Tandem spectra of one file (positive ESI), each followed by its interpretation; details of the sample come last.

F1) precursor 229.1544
{85.0863, 4}
{86.0957, 96} C5H12N+
{97.0696, 7}
{98.9721, 4}
{107.0463, 5}
{114.0709, 5}
{116.0412, 5}
{116.0693, 84} C5H10NO2+
{129.0978, 4}
{136.0695, 5}
{136.9450, 4}
{138.1023, 4}
{141.0078, 6}
{154.0584, 6}
{166.1189, 5}
{169.0582, 7}
{172.0736, 5}
{179.0786, 5}
{183.1189, 4}
{184.1287, 9}
{185.1366, 7}
{193.1050, 5}
{195.0367, 5}
{195.1121, 5} C10H15N2O2+ loss of CH6O
{200.1275, 6} C10H18NO3+ loss of CH3N
{202.0921, 5}
{204.9624, 5}
{211.0579, 4}
{211.1112, 10}
{216.0632, 5}
{218.7645, 5}
{223.0877, 4}
{229.1538, 100} C11H21N2O3+ (precursor)
Annotation: Ion C11H21N2O3+, likely [M+H]+ of C11H20N2O3; structure open. Likely class: Carboxylic acids and derivatives. Retention time: 48 s.
Possible structures for C11H20N2O3 [M+H]+ (probability): H-Ile-Pro-OH, CCC(C)C(N)C(=O)N1CCCC1C(=O)O: 0.34; Leucylproline, CC(C)CC(N)C(=O)N1CCCC1C(=O)O: 0.18; none of these: 0.48

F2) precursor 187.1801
{85.0652, 1} C5H9O+
{86.0964, 19} C5H12N+
{103.1227, 1} C5H15N2+ loss of C5H8O
{114.0881, 2}
{170.1537, 17} C10H20NO+ loss of NH3
{171.1584, 2}
{187.1802, 100} C10H23N2O+ (precursor)
Annotation: Ion C10H23N2O+, likely [M+H]+ of C10H22N2O; structure open. Retention time: 62 s.
Possible structures for C10H22N2O [M+H]+ (probability): C5:0 Cadaverine, CCCCC(=O)NCCCCCN (in silico): 0.06; N-(5-aminopentyl)-3-methylbutanamide, CC(C)CC(=O)NCCCCCN (in silico): 0.05; none of these: 0.89

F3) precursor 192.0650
{128.0490, 16} C9H6N+ loss of CH2O2 + H2O
{132.0437, 6} C8H6NO+ loss of C2H4O2
{146.0593, 100} C9H8NO+ loss of CH2O2
{147.0633, 8}
{174.0542, 33} C10H8NO2+ loss of H2O
{192.0648, 16} C10H10NO3+ (precursor)
Annotation: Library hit: (2-oxo-2,3-dihydro-1H-indol-3-yl)acetic acid; C10H9NO3; [M+H]+; O=C1Nc2ccccc2C1CC(=O)O. The spectrum does not separate it from O=C(O)Cc1c(O)[nH]c2ccccc12. Belongs to Organoheterocyclic compounds / Indoles and derivatives. Retention time: 138 s.

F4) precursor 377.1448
{84.0806, 2} C5H10N+
{86.0958, 2} C5H12N+
{110.0711, 3} C5H8N3+
{116.0690, 3}
{120.0841, 4}
{136.0772, 2}
{164.0729, 2}
{172.0848, 6}
{182.0820, 2}
{198.0598, 2}
{205.1205, 2}
{216.0787, 7} C16H10N+
{222.0885, 2}
{231.1043, 2}
{239.0761, 2} C9H11N4O4+
{243.0872, 31} C12H11N4O2+
{244.0965, 3} C14H14NO3+
{261.1579, 2} C15H21N2O2+
{286.7950, 2}
{299.1780, 2}
{307.1069, 2}
{311.1449, 2}
{315.1144, 2}
{321.1892, 2}
{333.1664, 2}
{339.1733, 2}
{347.1315, 2} C16H19N4O5+ loss of CH2O
{359.1304, 2}
{360.1412, 2}
{369.6560, 2}
{374.1504, 2}
{374.2317, 2}
{375.1635, 2}
{375.1926, 3}
{377.1449, 100} C17H21N4O6+ (precursor)
Annotation: Riboflavin, Cc1cc2nc3c(=O)[nH]c(=O)nc-3n(CC(O)C(O)C(O)CO)c2cc1C or a close isomer (C17H20N4O6, [M+H]+). Likely class: Pteridines and derivatives. Retention time: 143 s.
Possible structures for C17H20N4O6 [M+H]+ (probability): Riboflavin, Cc1cc2nc3c(=O)[nH]c(=O)nc-3n(CC(O)C(O)C(O)CO)c2cc1C: 0.48; Cc1cc2nc(-c3nnco3)c(=O)n(CC(O)C(O)C(O)CO)c2cc1C: 0.11; Cc1cc2nc3[nH]c(=O)n(CC(O)C(O)C(O)CO)c(=O)c3nc2cc1C: 0.08; Cc1cccc2c1nc1c(=O)n(C)c(=O)nc-1n2CC(O)C(O)C(O)CO: 0.06; none of these: 0.27

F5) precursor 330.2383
{84.0808, 7} C5H10N+
{86.0961, 5} C5H12N+
{132.1005, 9} C6H14NO2+
{152.1072, 4} C9H14NO+
{171.1487, 100} C9H19N2O+
{172.1534, 8}
{173.1286, 9} C8H17N2O2+
{185.1621, 4}
{199.1441, 89} C10H19N2O2+
{200.1477, 13}
{201.1217, 6} C9H17N2O3+
{231.1681, 19} C11H23N2O3+ loss of C5H9NO
{309.1533, 4}
{328.1887, 5}
{330.2416, 10}
Annotation: Ion C16H32N3O4+, likely [M+H]+ of C16H31N3O4; structure open. Retention time: 145 s.
Possible structures for C16H31N3O4 [M+H]+ (probability): Val-Val-Ile, CCC(C)C(NC(=O)C(NC(=O)C(N)C(C)C)C(C)C)C(=O)O: 0.16; Val-Val-Leu, CC(C)CC(NC(=O)C(NC(=O)C(N)C(C)C)C(C)C)C(=O)O: 0.12; none of these: 0.72

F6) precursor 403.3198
{83.0886, 5}
{101.0578, 4}
{119.0828, 6}
{133.1005, 7} C10H13+
{147.1203, 6}
{154.1405, 4}
{159.1154, 10} C12H15+
{163.1468, 7} C12H19+
{173.1007, 5}
{177.1319, 7}
{183.1415, 6}
{189.1717, 6}
{209.1556, 10}
{215.1784, 10} C16H23+
{217.1609, 4}
{229.1575, 7} C16H21O+
{229.1970, 4}
{235.1644, 7}
{243.1725, 8} C17H23O+
{243.2131, 7}
{251.1977, 7}
{263.2032, 7}
{275.2017, 5}
{291.2273, 4}
{321.2560, 11} C24H33+ loss of C2H10O3
{339.2700, 7}
{340.2703, 6}
{376.8831, 5}
{381.7830, 4}
{385.2699, 13}
{385.3109, 100} C26H41O2+ loss of H2O
{386.3126, 34}
{401.2317, 4}
Annotation: The ion is C26H43O3+. Retention time: 334 s.
Possible structures for C26H42O3 [M+H]+ (probability): CC(CCC(C)C1CCC2C3CC=C4CC(O)CCC4(C)C3CCC12C)C(=O)O: 0.15; none of these: 0.85

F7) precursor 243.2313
{83.0486, 4} C5H7O+
{83.0861, 2} C6H11+
{85.1025, 4}
{87.0799, 2} C5H11O+
{93.0585, 2}
{95.0876, 2}
{103.0754, 14} C5H11O2+
{115.0742, 2} C6H11O2+
{117.0873, 5}
{118.0956, 2}
{125.0949, 5} C8H13O+
{130.0934, 2}
{139.1035, 2}
{145.1213, 4} C8H17O2+ loss of C7H14
{160.9506, 2}
{165.1791, 2}
{179.9790, 3}
{200.9978, 2}
{218.9928, 2}
{243.2316, 100} C15H31O2+ (precursor)
Annotation: Ion C15H31O2+, likely [M+H]+ of C15H30O2; structure open. Retention time: 437 s.
Possible structures for C15H30O2 [M+H]+ (probability): Methyl tetradecanoate, CCCCCCCCCCCCCC(=O)OC: 0.32; 8-methylnonyl 3-methylbutanoate, CC(C)CCCCCCCOC(=O)CC(C)C: 0.03; none of these: 0.65

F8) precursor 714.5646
{123.1082, 7}
{124.0512, 6}
{126.0817, 5}
{133.0999, 9} C10H13+
{136.1227, 7}
{137.1292, 11}
{146.1035, 5}
{147.1143, 5}
{149.1270, 8}
{158.0823, 9}
{159.1145, 9}
{165.1275, 7} C11H17O+
{169.0987, 5}
{173.1248, 7}
{175.1488, 6}
{179.1037, 8}
{183.1111, 7}
{184.0859, 6}
{187.1496, 10}
{197.9892, 6}
{199.1449, 5}
{200.1540, 9}
{209.0716, 5}
{211.1485, 8} C16H19+
{215.1446, 5}
{217.1599, 5}
{226.1442, 6} C12H20NO3+
{227.1651, 5}
{230.1630, 6}
{339.2679, 15} C24H35O+
{414.2510, 10}
{414.3003, 100} C26H40NO3+
{415.3076, 28} C26H41NO3+•
{417.3075, 7}
{536.4491, 5}
{696.5533, 6} C44H74NO5+ loss of H2O
Annotation: The ion is C44H76NO6+. Likely class: Steroids and steroid derivatives. Retention time: 553 s.

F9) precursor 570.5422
{81.0689, 7} C6H9+
{84.0460, 5}
{88.0377, 4}
{95.0864, 12}
{97.0676, 4}
{97.0989, 7}
{109.0986, 10}
{126.0654, 4}
{137.0638, 4}
{147.1172, 4} C11H15+
{254.2496, 5}
{254.2823, 9} C17H36N+
{261.1692, 4}
{266.2828, 27} C18H36N+
{267.2873, 14}
{268.2641, 6} C17H34NO+
{268.2993, 7} C18H38N+
{269.3063, 5}
{284.2925, 27} C18H38NO+
{286.2780, 4}
{298.3102, 11} C19H40NO+
{299.3101, 7}
{302.3044, 9} C18H40NO2+
{316.3166, 7}
{333.2415, 4}
{347.2564, 5}
{534.4696, 4}
{534.5272, 12}
{535.5327, 5}
{550.5278, 8}
{552.4846, 8}
{552.5331, 100} C35H70NO3+ loss of H2O
{553.5400, 25}
{554.5245, 6}
{567.4202, 4}
{570.5419, 58} C35H72NO4+ (precursor)
Annotation: [M+H]+ of Cer 35:0;O3, C35H71NO4. Retention time: 559 s.

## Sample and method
Species: Homo sapiens
MS platform: maXis
Run details: material: feces; method: reverse phase C18, ESI positive, maXis II; extract: methanol-water (1:1); clinical group: liver cirrhosis
Project: twin study
Keywords: fecal, NAFLD, twins
